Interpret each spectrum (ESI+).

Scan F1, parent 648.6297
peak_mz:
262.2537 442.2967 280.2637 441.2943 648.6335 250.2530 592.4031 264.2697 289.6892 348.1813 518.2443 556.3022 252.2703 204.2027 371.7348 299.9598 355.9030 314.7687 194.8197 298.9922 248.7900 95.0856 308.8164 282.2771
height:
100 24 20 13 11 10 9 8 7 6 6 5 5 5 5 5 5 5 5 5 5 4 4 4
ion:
[C18H32N+] - [C18H34NO+] - [C42H82NO3+ (precursor)] [C17H32N+] - [C18H34N+] - - - - - - - - - - - - - [C7H11+] - -
Result: [M+H]+ of Cer 42:2;O2, C42H81NO3. Confidence 1.00. Observed at 24.8 min.

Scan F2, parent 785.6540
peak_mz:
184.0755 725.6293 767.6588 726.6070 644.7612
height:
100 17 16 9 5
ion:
[C12H10NO+] - - - -
Result: C45H90N2O6P+; most likely C45H89N2O6P as [M+H]+. No structure assigned. Confidence 0.91. Observed at 22.4 min.

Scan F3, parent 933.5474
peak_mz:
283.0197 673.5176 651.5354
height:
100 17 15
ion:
[C6H13NaO9P+] - -
Result: [M+Na]+ of PI 40:6, C49H83O13P. Confidence 0.98. Observed at 16.9 min.

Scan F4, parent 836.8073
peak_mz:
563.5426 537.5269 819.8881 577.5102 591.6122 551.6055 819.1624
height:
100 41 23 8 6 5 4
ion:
[C37H71O3+] [C35H69O3+] - - - - -
Result: Ion formula probably C53H106NO5+. Observed at 28.9 min.

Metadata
Source: Homo sapiens
Acquired on: LTQ Orbitrap Velos
Study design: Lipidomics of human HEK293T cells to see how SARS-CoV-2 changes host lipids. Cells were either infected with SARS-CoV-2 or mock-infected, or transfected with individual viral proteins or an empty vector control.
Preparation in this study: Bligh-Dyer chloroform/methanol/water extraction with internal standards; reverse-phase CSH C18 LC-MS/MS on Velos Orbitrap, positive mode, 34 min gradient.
Sample metadata: time: 48 h; treatment: empty vector control (PLVX); material: cells; strain: HEK293T
Study: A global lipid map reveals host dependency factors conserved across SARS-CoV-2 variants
Keywords: SARS-CoV-2, coronavirus, COVID-19, lipidomics, triacylglycerol, lipid droplets
Repository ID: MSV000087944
